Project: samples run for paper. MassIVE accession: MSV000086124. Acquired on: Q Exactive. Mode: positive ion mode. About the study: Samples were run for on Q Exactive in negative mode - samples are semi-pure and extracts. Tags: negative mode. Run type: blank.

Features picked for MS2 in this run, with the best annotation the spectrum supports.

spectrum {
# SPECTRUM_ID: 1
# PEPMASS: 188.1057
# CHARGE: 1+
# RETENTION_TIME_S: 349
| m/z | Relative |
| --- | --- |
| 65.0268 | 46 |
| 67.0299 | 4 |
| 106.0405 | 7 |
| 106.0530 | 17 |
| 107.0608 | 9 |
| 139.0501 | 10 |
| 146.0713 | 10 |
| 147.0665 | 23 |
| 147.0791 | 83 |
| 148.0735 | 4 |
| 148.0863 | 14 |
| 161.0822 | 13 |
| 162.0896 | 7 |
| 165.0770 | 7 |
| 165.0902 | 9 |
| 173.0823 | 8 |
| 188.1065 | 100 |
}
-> Not annotated.

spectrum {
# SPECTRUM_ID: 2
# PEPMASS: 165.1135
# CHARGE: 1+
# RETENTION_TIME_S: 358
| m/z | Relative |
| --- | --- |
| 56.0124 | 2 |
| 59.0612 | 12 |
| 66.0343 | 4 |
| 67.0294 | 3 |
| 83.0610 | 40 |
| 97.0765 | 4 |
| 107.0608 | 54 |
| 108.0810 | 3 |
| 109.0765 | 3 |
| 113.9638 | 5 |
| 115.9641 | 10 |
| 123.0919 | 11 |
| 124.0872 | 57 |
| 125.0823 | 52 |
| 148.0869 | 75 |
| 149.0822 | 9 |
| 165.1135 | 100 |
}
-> Ion formula C8H13N4+; adduct and structure open.
Peak formulas, by exact mass: 59.0612 C2H7N2+ | 66.0343 C4H4N+ (loss of C4H9N3) | 67.0294 C3H3N2+ (loss of C5H10N2) | 83.0610 C4H7N2+ (loss of C4H6N2) | 97.0765 C5H9N2+ (loss of C3H4N2) | 107.0608 C6H7N2+ (loss of C2H6N2) | 123.0919 C7H11N2+ (loss of CH2N2) | 124.0872 C6H10N3+ (loss of C2H3N) | 125.0823 C5H9N4+ (loss of C3H4) | 148.0869 C8H10N3+ (loss of NH3) | 149.0822 C7H9N4+ (loss of CH4) | 165.1135 C8H13N4+ precursor

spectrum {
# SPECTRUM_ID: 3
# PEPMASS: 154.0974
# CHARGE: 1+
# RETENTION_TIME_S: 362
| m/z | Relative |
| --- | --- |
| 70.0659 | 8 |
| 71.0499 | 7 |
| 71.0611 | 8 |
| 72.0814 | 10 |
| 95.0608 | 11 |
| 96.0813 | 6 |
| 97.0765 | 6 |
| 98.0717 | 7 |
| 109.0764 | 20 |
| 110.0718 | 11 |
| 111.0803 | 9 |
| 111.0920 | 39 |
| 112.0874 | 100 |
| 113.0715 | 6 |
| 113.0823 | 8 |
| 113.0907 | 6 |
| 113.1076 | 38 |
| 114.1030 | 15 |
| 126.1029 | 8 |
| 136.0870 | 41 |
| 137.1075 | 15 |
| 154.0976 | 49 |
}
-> Ion formula C7H12N3O+; adduct and structure open.
Peak formulas, by exact mass: 70.0659 C4H8N+ (loss of C3H4N2O) | 71.0499 C4H7O+ (loss of C3H5N3) | 71.0611 C3H7N2+ (loss of C4H5NO) | 72.0814 C4H10N+ (loss of C3H2N2O) | 95.0608 C5H7N2+ (loss of C2H5NO) | 96.0813 C6H10N+ (loss of CH2N2O) | 97.0765 C5H9N2+ (loss of C2H3NO) | 98.0717 C4H8N3+ (loss of C3H4O) | 109.0764 C6H9N2+ (loss of CH3NO) | 110.0718 C5H8N3+ (loss of C2H4O) | 111.0920 C6H11N2+ (loss of HNCO) | 112.0874 C5H10N3+ (loss of C2H2O) | 113.0715 C5H9N2O+ (loss of C2H3N) | 126.1029 C6H12N3+ (loss of CO) | 136.0870 C7H10N3+ (loss of H2O) | 154.0976 C7H12N3O+ precursor

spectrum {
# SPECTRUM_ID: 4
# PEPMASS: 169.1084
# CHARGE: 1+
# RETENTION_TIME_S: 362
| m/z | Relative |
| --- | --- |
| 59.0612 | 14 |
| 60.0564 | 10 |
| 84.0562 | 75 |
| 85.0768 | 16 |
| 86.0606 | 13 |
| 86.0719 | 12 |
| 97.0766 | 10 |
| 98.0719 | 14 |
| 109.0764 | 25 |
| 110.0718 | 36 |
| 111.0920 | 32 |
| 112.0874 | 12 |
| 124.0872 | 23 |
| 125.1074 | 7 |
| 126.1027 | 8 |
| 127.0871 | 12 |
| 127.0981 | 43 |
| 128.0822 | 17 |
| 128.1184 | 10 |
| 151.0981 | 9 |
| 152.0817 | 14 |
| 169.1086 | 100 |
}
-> Ion formula C7H13N4O+; adduct and structure open.
Peak formulas, by exact mass: 59.0612 C2H7N2+ | 84.0562 C3H6N3+ (loss of C4H7NO) | 85.0768 C4H9N2+ (loss of C3H4N2O) | 86.0719 C3H8N3+ (loss of C4H5NO) | 97.0766 C5H9N2+ (loss of C2H4N2O) | 98.0719 C4H8N3+ (loss of C3H5NO) | 109.0764 C6H9N2+ (loss of CH4N2O) | 110.0718 C5H8N3+ (loss of C2H5NO) | 111.0920 C6H11N2+ (loss of CH2N2O) | 112.0874 C5H10N3+ (loss of C2H3NO) | 124.0872 C6H10N3+ (loss of CH3NO) | 126.1027 C6H12N3+ (loss of HNCO) | 127.0871 C6H11N2O+ (loss of CH2N2) | 127.0981 C5H11N4+ (loss of C2H2O) | 128.0822 C5H10N3O+ (loss of C2H3N) | 151.0981 C7H11N4+ (loss of H2O) | 152.0817 C7H10N3O+ (loss of NH3) | 169.1086 C7H13N4O+ precursor

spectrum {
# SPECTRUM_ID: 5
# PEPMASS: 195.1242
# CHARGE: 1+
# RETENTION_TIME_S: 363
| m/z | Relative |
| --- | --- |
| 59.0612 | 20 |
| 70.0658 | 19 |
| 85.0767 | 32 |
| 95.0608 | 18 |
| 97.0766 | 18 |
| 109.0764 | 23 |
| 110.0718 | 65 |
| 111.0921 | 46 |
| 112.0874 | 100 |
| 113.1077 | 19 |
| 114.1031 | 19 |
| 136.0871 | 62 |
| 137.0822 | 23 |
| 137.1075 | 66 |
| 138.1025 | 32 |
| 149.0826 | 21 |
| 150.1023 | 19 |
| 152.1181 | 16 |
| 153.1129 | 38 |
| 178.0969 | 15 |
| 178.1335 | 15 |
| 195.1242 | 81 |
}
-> Ion formula probably C9H15N4O+.
Peak formulas, by exact mass: 59.0612 C2H7N2+ | 70.0658 C4H8N+ | 85.0767 C4H9N2+ | 95.0608 C5H7N2+ | 97.0766 C5H9N2+ (loss of C4H6N2O) | 109.0764 C6H9N2+ (loss of C3H6N2O) | 110.0718 C5H8N3+ (loss of C4H7NO) | 111.0921 C6H11N2+ (loss of C3H4N2O) | 112.0874 C5H10N3+ (loss of C4H5NO) | 113.1077 C6H13N2+ (loss of C3H2N2O) | 114.1031 C5H12N3+ (loss of C4H3NO) | 136.0871 C7H10N3+ (loss of C2H5NO) | 137.0822 C6H9N4+ (loss of C3H6O) | 137.1075 C8H13N2+ (loss of CH2N2O) | 138.1025 C7H12N3+ (loss of C2H3NO) | 149.0826 C7H9N4+ (loss of C2H6O) | 150.1023 C8H12N3+ (loss of CH3NO) | 152.1181 C8H14N3+ (loss of HNCO) | 153.1129 C7H13N4+ (loss of C2H2O) | 178.0969 C9H12N3O+ (loss of NH3) | 195.1242 C9H15N4O+ precursor

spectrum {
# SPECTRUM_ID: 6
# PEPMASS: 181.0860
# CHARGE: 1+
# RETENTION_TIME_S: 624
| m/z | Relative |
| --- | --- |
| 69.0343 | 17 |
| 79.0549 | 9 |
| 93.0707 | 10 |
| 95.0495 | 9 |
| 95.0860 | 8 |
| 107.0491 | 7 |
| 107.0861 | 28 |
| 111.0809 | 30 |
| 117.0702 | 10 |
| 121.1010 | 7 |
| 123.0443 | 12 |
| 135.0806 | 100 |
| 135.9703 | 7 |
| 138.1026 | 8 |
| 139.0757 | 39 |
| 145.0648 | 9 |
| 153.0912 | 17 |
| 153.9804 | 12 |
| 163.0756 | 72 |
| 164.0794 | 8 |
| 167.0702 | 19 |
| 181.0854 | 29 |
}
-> Likely formula C10H12O3 ([M+H]+, ion C10H13O3+).
Peak formulas, by exact mass: 69.0343 C4H5O+ | 79.0549 C6H7+ | 93.0707 C7H9+ (loss of C3H4O3) | 95.0495 C6H7O+ (loss of C4H6O2) | 95.0860 C7H11+ (loss of C3H2O3) | 107.0491 C7H7O+ (loss of C3H6O2) | 107.0861 C8H11+ (loss of C2H2O3) | 111.0809 C7H11O+ (loss of C3H2O2) | 117.0702 C9H9+ (loss of CH2O2 + H2O) | 123.0443 C7H7O2+ (loss of C3H6O) | 135.0806 C9H11O+ (loss of CH2O2) | 139.0757 C8H11O2+ (loss of C2H2O) | 145.0648 C10H9O+ (loss of 2 H2O) | 153.0912 C9H13O2+ (loss of CO) | 163.0756 C10H11O2+ (loss of H2O) | 167.0702 C9H11O3+ (loss of CH2) | 181.0854 C10H13O3+ precursor

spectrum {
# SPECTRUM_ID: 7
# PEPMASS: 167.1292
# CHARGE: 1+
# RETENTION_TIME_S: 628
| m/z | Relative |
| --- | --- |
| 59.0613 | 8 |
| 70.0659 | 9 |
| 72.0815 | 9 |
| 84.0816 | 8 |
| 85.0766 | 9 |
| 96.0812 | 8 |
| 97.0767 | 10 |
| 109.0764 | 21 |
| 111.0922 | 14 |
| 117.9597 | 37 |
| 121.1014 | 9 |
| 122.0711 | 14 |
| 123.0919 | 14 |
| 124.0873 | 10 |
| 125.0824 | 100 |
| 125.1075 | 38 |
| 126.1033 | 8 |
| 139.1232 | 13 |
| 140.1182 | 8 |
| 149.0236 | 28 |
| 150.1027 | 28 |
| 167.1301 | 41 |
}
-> Likely formula C8H14N4 ([M+H]+, ion C8H15N4+).
Peak formulas, by exact mass: 59.0613 C2H7N2+ | 70.0659 C4H8N+ (loss of C4H7N3) | 72.0815 C4H10N+ (loss of C4H5N3) | 84.0816 C5H10N+ (loss of C3H5N3) | 85.0766 C4H9N2+ (loss of C4H6N2) | 96.0812 C6H10N+ (loss of C2H5N3) | 97.0767 C5H9N2+ (loss of C3H6N2) | 109.0764 C6H9N2+ (loss of C2H6N2) | 111.0922 C6H11N2+ (loss of C2H4N2) | 122.0711 C6H8N3+ (loss of C2H7N) | 123.0919 C7H11N2+ (loss of CH4N2) | 124.0873 C6H10N3+ (loss of C2H5N) | 125.0824 C5H9N4+ (loss of C3H6) | 125.1075 C7H13N2+ (loss of CH2N2) | 126.1033 C6H12N3+ (loss of C2H3N) | 140.1182 C7H14N3+ (loss of HCN) | 150.1027 C8H12N3+ (loss of NH3) | 167.1301 C8H15N4+ precursor

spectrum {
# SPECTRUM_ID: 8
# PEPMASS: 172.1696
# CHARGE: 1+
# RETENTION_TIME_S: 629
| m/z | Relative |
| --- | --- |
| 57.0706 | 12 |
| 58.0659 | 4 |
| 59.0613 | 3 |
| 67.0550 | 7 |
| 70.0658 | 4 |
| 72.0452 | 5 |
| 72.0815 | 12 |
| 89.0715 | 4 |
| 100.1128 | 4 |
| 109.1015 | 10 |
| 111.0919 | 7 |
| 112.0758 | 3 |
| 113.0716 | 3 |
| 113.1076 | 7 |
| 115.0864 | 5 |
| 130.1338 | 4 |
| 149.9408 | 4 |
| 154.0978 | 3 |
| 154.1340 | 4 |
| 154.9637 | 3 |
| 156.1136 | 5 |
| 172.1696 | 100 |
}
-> Likely formula C10H21NO ([M+H]+, ion C10H22NO+).
Peak formulas, by exact mass: 57.0706 C4H9+ | 58.0659 C3H8N+ | 67.0550 C5H7+ | 70.0658 C4H8N+ | 72.0452 C3H6NO+ | 72.0815 C4H10N+ | 100.1128 C6H14N+ (loss of C4H8O) | 109.1015 C8H13+ (loss of C2H9NO) | 172.1696 C10H22NO+ precursor

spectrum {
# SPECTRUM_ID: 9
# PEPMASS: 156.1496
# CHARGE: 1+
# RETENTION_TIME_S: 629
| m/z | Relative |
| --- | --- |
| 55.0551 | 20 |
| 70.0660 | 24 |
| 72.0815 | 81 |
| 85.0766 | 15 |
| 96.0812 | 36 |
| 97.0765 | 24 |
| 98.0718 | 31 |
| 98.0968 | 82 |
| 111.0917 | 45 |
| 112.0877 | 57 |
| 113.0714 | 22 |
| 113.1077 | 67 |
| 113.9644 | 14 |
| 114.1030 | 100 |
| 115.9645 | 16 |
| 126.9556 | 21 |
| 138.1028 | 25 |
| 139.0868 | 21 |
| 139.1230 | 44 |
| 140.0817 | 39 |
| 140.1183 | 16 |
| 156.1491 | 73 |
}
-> Likely formula C8H17N3 ([M+H]+, ion C8H18N3+).
Peak formulas, by exact mass: 55.0551 C4H7+ | 70.0660 C4H8N+ (loss of C4H10N2) | 72.0815 C4H10N+ (loss of C4H8N2) | 85.0766 C4H9N2+ (loss of C4H9N) | 96.0812 C6H10N+ (loss of C2H8N2) | 97.0765 C5H9N2+ (loss of C3H9N) | 98.0718 C4H8N3+ (loss of C4H10) | 98.0968 C6H12N+ (loss of C2H6N2) | 111.0917 C6H11N2+ (loss of C2H7N) | 112.0877 C5H10N3+ (loss of C3H8) | 113.1077 C6H13N2+ (loss of C2H5N) | 114.1030 C5H12N3+ (loss of C3H6) | 139.1230 C8H15N2+ (loss of NH3) | 140.1183 C7H14N3+ (loss of CH4) | 156.1491 C8H18N3+ precursor

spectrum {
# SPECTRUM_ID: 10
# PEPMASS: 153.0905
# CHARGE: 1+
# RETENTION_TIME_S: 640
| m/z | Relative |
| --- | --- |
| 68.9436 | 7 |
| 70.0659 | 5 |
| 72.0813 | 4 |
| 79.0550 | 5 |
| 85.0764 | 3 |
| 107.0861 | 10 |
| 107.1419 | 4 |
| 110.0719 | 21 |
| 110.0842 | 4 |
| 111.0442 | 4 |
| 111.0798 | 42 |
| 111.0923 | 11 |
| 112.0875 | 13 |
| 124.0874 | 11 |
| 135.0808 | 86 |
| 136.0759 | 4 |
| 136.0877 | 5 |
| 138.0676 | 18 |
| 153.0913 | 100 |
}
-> Ion formula C9H13O2+; adduct and structure open.
Peak formulas, by exact mass: 79.0550 C6H7+ (loss of C3H6O2) | 107.0861 C8H11+ (loss of CH2O2) | 111.0442 C6H7O2+ (loss of C3H6) | 111.0798 C7H11O+ (loss of C2H2O) | 135.0808 C9H11O+ (loss of H2O) | 153.0913 C9H13O2+ precursor

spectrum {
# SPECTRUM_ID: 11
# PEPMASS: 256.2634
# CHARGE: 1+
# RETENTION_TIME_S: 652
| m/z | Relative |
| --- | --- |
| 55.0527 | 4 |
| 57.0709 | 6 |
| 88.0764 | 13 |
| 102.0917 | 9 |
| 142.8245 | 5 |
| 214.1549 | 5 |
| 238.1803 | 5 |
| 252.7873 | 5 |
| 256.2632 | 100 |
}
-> Likely formula C16H33NO ([M+H]+, ion C16H34NO+).
Chance of each structure for C16H33NO [M+H]+: Palmitamide, CCCCCCCCCCCCCCCC(N)=O, p=0.34 | 4-Dodecylmorpholine, CCCCCCCCCCCCN1CCOCC1, p=0.05 | none of these, p=0.61
Peak formulas, by exact mass: 55.0527 C4H7+ | 57.0709 C4H9+ | 88.0764 C4H10NO+ | 102.0917 C5H12NO+ | 256.2632 C16H34NO+ precursor

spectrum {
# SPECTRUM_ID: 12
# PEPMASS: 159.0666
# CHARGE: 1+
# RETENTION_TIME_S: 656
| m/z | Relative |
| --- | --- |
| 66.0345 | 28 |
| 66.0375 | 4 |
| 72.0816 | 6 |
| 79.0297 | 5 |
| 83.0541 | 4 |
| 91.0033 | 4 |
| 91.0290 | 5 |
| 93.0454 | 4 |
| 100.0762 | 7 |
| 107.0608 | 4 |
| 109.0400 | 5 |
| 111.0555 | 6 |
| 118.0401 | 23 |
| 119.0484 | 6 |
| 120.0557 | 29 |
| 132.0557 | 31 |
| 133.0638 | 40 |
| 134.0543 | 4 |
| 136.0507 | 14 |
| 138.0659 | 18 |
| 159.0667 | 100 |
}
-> Ion formula C8H7N4+; adduct and structure open.
Peak formulas, by exact mass: 66.0345 C4H4N+ (loss of C4H3N3) | 79.0297 C4H3N2+ (loss of C4H4N2) | 91.0290 C5H3N2+ (loss of C3H4N2) | 93.0454 C5H5N2+ (loss of C3H2N2) | 118.0401 C6H4N3+ (loss of C2H3N) | 120.0557 C6H6N3+ (loss of C2HN) | 132.0557 C7H6N3+ (loss of HCN) | 159.0667 C8H7N4+ precursor

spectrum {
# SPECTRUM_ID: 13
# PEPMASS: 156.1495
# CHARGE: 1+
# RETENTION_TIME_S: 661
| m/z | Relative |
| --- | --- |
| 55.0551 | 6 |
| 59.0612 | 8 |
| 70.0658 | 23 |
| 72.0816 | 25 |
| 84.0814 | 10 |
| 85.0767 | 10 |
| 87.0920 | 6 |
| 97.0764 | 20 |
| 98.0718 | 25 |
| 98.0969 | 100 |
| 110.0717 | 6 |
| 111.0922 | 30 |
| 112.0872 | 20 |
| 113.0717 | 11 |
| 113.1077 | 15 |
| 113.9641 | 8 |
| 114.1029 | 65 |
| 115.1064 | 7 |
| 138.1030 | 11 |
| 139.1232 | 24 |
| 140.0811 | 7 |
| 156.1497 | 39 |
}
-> Likely formula C8H17N3 ([M+H]+, ion C8H18N3+).
Peak formulas, by exact mass: 55.0551 C4H7+ | 59.0612 C2H7N2+ (loss of C6H11N) | 70.0658 C4H8N+ (loss of C4H10N2) | 72.0816 C4H10N+ (loss of C4H8N2) | 84.0814 C5H10N+ (loss of C3H8N2) | 85.0767 C4H9N2+ (loss of C4H9N) | 87.0920 C4H11N2+ (loss of C4H7N) | 97.0764 C5H9N2+ (loss of C3H9N) | 98.0718 C4H8N3+ (loss of C4H10) | 98.0969 C6H12N+ (loss of C2H6N2) | 111.0922 C6H11N2+ (loss of C2H7N) | 112.0872 C5H10N3+ (loss of C3H8) | 113.1077 C6H13N2+ (loss of C2H5N) | 114.1029 C5H12N3+ (loss of C3H6) | 139.1232 C8H15N2+ (loss of NH3) | 156.1497 C8H18N3+ precursor

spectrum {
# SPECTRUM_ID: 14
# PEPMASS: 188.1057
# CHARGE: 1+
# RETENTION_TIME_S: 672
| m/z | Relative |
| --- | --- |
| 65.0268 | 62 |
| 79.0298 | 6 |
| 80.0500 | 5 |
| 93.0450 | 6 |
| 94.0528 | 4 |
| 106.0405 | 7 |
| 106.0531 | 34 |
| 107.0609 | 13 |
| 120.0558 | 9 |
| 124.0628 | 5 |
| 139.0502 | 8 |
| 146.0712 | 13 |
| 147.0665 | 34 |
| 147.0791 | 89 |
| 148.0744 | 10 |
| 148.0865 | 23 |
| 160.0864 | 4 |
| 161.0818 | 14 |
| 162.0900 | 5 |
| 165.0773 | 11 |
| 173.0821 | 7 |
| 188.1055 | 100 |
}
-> No confident match or formula.

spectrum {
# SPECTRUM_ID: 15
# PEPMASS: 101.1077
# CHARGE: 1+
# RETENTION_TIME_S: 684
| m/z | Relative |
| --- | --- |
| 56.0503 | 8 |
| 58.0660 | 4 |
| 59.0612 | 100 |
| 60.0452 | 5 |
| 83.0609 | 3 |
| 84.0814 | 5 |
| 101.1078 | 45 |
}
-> Likely formula C5H12N2 ([M+H]+, ion C5H13N2+).
Peak formulas, by exact mass: 56.0503 C3H6N+ (loss of C2H7N) | 59.0612 C2H7N2+ (loss of C3H6) | 84.0814 C5H10N+ (loss of NH3) | 101.1078 C5H13N2+ precursor

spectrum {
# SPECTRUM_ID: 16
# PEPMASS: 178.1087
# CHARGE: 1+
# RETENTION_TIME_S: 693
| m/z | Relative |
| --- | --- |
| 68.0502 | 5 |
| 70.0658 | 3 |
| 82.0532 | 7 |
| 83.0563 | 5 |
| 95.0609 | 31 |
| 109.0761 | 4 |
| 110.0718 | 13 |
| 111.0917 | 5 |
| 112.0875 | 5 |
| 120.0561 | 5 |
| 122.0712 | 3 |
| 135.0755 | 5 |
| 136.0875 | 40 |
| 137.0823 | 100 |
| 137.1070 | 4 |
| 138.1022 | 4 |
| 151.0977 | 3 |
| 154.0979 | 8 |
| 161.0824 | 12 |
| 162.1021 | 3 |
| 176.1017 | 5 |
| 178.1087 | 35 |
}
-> Ion formula C8H12N5+; adduct and structure open.
Peak formulas, by exact mass: 68.0502 C4H6N+ | 95.0609 C5H7N2+ (loss of C3H5N3) | 110.0718 C5H8N3+ (loss of C3H4N2) | 111.0917 C6H11N2+ (loss of C2HN3) | 112.0875 C5H10N3+ (loss of C3H2N2) | 120.0561 C6H6N3+ (loss of C2H6N2) | 136.0875 C7H10N3+ (loss of CH2N2) | 137.0823 C6H9N4+ (loss of C2H3N) | 138.1022 C7H12N3+ (loss of CN2) | 161.0824 C8H9N4+ (loss of NH3) | 178.1087 C8H12N5+ precursor

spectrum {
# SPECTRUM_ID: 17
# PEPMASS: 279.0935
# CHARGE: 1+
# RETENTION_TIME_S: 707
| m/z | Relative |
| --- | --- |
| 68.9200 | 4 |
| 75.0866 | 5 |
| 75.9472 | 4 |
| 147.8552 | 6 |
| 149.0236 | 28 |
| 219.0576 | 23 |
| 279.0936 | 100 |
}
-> Unknown.

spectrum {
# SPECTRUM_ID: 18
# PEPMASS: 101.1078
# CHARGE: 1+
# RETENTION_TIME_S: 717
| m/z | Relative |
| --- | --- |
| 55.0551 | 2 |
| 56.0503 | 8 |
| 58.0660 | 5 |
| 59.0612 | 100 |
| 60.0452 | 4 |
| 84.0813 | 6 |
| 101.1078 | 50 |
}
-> Likely formula C5H12N2 ([M+H]+, ion C5H13N2+).
Peak formulas, by exact mass: 56.0503 C3H6N+ (loss of C2H7N) | 58.0660 C3H8N+ (loss of C2H5N) | 59.0612 C2H7N2+ (loss of C3H6) | 84.0813 C5H10N+ (loss of NH3) | 101.1078 C5H13N2+ precursor

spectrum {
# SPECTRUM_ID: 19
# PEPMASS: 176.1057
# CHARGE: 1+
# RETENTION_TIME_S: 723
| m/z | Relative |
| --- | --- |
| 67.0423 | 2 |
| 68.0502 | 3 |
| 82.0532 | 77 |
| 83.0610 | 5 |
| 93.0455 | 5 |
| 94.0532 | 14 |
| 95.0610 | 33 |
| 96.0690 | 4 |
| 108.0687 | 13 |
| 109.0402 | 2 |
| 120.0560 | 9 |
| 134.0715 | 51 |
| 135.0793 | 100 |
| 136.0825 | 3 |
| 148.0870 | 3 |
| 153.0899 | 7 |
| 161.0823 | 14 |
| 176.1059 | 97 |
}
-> Unassigned.

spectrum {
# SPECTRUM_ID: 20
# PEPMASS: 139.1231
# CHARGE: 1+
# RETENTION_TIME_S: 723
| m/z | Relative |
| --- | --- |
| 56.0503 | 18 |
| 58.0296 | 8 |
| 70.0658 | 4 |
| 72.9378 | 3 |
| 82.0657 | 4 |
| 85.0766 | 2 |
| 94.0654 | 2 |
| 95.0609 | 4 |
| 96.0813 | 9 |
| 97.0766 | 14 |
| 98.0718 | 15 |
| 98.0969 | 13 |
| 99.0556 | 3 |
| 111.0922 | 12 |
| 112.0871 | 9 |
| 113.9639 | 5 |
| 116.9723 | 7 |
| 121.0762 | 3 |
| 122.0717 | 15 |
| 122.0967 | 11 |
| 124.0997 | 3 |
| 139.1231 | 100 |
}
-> Ion formula C8H15N2+; adduct and structure open. Another ion of the same compound would help confirm this.
Peak formulas, by exact mass: 56.0503 C3H6N+ (loss of C5H9N) | 70.0658 C4H8N+ (loss of C4H7N) | 82.0657 C5H8N+ (loss of C3H7N) | 85.0766 C4H9N2+ (loss of C4H6) | 94.0654 C6H8N+ (loss of C2H7N) | 95.0609 C5H7N2+ (loss of C3H8) | 96.0813 C6H10N+ (loss of C2H5N) | 97.0766 C5H9N2+ (loss of C3H6) | 98.0969 C6H12N+ (loss of C2H3N) | 111.0922 C6H11N2+ (loss of C2H4) | 122.0967 C8H12N+ (loss of NH3) | 139.1231 C8H15N2+ precursor

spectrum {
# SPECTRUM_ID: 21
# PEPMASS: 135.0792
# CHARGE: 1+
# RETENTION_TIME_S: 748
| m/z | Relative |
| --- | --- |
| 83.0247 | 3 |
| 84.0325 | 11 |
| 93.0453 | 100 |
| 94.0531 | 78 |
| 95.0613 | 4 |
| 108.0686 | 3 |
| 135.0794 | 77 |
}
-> Unassigned.

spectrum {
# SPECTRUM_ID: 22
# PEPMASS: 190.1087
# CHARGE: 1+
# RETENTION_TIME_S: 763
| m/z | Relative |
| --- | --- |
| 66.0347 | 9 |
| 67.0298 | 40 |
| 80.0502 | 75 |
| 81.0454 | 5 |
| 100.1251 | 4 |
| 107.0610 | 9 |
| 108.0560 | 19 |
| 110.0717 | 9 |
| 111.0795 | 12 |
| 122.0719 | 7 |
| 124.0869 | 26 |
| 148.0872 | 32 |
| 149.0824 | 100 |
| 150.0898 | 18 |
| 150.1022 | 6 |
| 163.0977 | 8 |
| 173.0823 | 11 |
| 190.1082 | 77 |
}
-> Ion formula C9H12N5+; adduct and structure open.
Peak formulas, by exact mass: 66.0347 C4H4N+ | 67.0298 C3H3N2+ | 80.0502 C5H6N+ | 81.0454 C4H5N2+ | 107.0610 C6H7N2+ (loss of C3H5N3) | 108.0560 C5H6N3+ (loss of C4H6N2) | 110.0717 C5H8N3+ (loss of C4H4N2) | 122.0719 C6H8N3+ (loss of C3H4N2) | 124.0869 C6H10N3+ (loss of C3H2N2) | 148.0872 C8H10N3+ (loss of CH2N2) | 149.0824 C7H9N4+ (loss of C2H3N) | 150.1022 C8H12N3+ (loss of CN2) | 163.0977 C8H11N4+ (loss of HCN) | 173.0823 C9H9N4+ (loss of NH3) | 190.1082 C9H12N5+ precursor

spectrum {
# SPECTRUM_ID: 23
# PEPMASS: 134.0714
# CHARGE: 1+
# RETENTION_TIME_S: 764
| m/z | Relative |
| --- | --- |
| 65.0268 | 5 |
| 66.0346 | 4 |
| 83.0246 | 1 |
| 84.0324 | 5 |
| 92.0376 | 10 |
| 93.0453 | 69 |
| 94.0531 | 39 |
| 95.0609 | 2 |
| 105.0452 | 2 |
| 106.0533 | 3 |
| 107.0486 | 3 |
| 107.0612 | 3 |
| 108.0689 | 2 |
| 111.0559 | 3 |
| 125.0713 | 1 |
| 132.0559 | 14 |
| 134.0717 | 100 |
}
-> Ion formula C7H8N3+; adduct and structure open.
Peak formulas, by exact mass: 66.0346 C4H4N+ (loss of C3H4N2) | 93.0453 C5H5N2+ (loss of C2H3N) | 107.0612 C6H7N2+ (loss of HCN) | 134.0717 C7H8N3+ precursor

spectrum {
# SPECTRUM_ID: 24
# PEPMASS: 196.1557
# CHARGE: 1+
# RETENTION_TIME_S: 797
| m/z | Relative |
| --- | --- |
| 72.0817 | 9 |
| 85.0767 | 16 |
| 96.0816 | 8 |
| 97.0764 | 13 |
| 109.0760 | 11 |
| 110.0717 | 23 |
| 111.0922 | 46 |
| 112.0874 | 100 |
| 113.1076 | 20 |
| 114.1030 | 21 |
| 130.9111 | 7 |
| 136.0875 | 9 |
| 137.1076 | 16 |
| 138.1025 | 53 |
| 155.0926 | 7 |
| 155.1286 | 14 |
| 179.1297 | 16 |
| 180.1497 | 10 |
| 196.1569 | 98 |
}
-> Ion formula probably C9H18N5+.
Peak formulas, by exact mass: 72.0817 C4H10N+ | 85.0767 C4H9N2+ | 96.0816 C6H10N+ | 97.0764 C5H9N2+ (loss of C4H9N3) | 109.0760 C6H9N2+ (loss of C3H9N3) | 110.0717 C5H8N3+ (loss of C4H10N2) | 111.0922 C6H11N2+ (loss of C3H7N3) | 112.0874 C5H10N3+ (loss of C4H8N2) | 113.1076 C6H13N2+ (loss of C3H5N3) | 114.1030 C5H12N3+ (loss of C4H6N2) | 136.0875 C7H10N3+ (loss of C2H8N2) | 137.1076 C8H13N2+ (loss of CH5N3) | 138.1025 C7H12N3+ (loss of C2H6N2) | 155.1286 C7H15N4+ (loss of C2H3N) | 179.1297 C9H15N4+ (loss of NH3) | 196.1569 C9H18N5+ precursor

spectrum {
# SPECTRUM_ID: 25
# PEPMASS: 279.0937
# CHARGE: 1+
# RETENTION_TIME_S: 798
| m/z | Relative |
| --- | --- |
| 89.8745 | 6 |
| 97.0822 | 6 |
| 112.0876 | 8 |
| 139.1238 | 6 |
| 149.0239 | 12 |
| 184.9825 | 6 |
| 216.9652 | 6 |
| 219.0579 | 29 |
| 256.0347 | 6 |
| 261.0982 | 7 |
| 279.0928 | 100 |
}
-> Unknown.
